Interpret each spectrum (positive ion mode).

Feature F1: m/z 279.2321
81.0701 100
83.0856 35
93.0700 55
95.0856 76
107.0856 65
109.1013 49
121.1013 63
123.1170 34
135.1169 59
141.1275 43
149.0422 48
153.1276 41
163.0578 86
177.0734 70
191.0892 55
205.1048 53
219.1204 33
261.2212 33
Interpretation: Composition C18H31O2+; not identified further. Observed at 621 s.
Peaks: m/z 81.0701 C6H9+; m/z 83.0856 C6H11+; m/z 93.0700 C7H9+; m/z 95.0856 C7H11+; m/z 107.0856 C8H11+; m/z 109.1013 C8H13+; m/z 123.1170 C9H15+; m/z 135.1169 C10H15+; m/z 141.1275 C9H17O+; m/z 153.1276 C10H17O+; m/z 261.2212 C18H29O+ (H2O lost)

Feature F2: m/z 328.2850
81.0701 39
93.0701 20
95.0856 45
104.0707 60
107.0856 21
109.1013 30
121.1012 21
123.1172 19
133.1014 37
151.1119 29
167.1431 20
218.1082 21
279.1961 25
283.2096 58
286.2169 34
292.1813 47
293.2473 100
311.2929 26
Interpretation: Composition C19H38NO3+; not identified further. Observed at 622 s.
Peaks: m/z 81.0701 C6H9+; m/z 93.0701 C7H9+; m/z 95.0856 C7H11+; m/z 107.0856 C8H11+; m/z 109.1013 C8H13+; m/z 123.1172 C9H15+; m/z 133.1014 C10H13+; m/z 151.1119 C10H15O+; m/z 167.1431 C11H19O+; m/z 293.2473 C19H33O2+ (H2O + NH3 lost)

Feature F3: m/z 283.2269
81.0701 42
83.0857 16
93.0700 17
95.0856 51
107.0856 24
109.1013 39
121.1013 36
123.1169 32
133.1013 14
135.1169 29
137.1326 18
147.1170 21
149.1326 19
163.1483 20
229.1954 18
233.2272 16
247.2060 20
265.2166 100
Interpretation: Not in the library, but it fragments like FA 18:2;O offset by -14.0157 = -CH2. (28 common, 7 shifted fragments) Ion C17H31O3+, neutral C17H30O3. Reads as one CH2 fewer (demethylated form or lower homolog). The formula is firmer than the structure. Observed at 622 s.
Peaks: m/z 81.0701 C6H9+; m/z 83.0857 C6H11+; m/z 93.0700 C7H9+; m/z 95.0856 C7H11+; m/z 107.0856 C8H11+; m/z 109.1013 C8H13+; m/z 123.1169 C9H15+; m/z 133.1013 C10H13+; m/z 135.1169 C10H15+; m/z 137.1326 C10H17+; m/z 147.1170 C11H15+; m/z 149.1326 C11H17+; m/z 163.1483 C12H19+; m/z 229.1954 C17H25+ (3 H2O lost); m/z 247.2060 C17H27O+ (2 H2O lost); m/z 265.2166 C17H29O2+ (H2O lost)

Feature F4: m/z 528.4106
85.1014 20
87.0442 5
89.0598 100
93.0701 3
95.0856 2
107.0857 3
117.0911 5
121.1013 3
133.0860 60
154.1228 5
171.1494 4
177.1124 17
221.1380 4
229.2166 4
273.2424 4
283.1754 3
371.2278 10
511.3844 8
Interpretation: Likely formula C26H54O9 ([M+NH4]+, ion C26H58NO9+). Class: Organooxygen compounds. Observed at 623 s.
Ranked candidates for C26H54O9 [M+NH4]+: CCCCCCCCCCOCCOCCOCCOCCOCCOCCOCCOCCO (0.46); CC(C)CCCCCCCOCCOCCOCCOCCOCCOCCOCCOCCO (0.05); none of these (0.49)
Peaks: m/z 85.1014 C6H13+; m/z 87.0442 C4H7O2+; m/z 89.0598 C4H9O2+; m/z 117.0911 C6H13O2+; m/z 133.0860 C6H13O3+; m/z 154.1228 C9H16NO+; m/z 177.1124 C8H17O4+; m/z 229.2166 C14H29O2+; m/z 273.2424 C16H33O3+; m/z 371.2278 C16H35O9+; m/z 511.3844 C26H55O9+ (NH3 lost)

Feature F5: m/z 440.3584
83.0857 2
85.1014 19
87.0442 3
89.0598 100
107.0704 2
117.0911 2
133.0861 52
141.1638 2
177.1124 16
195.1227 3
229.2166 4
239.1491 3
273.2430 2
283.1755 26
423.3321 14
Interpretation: Likely formula C22H46O7 ([M+NH4]+, ion C22H50NO7+). Class: Organooxygen compounds. Observed at 625 s.
Ranked candidates for C22H46O7 [M+NH4]+: CCCCCCCCCCOCCOCCOCCOCCOCCOCCO (0.45); CC(C)CCCCCCCOCCOCCOCCOCCOCCOCCO (0.06); none of these (0.49)
Peaks: m/z 85.1014 C6H13+; m/z 89.0598 C4H9O2+; m/z 133.0861 C6H13O3+; m/z 177.1124 C8H17O4+; m/z 229.2166 C14H29O2+; m/z 283.1755 C12H27O7+; m/z 423.3321 C22H47O7+ (NH3 lost)

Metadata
Source given for the study: environmental samples
Mass spectrometer: Q Exactive
Study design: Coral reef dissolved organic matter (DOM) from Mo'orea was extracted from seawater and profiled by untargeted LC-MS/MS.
Material: seawater DOM (PPL extract)
Method: Q Exactive LC-MS/MS, PPL extract
Setting: coral reef, Mo'orea
Data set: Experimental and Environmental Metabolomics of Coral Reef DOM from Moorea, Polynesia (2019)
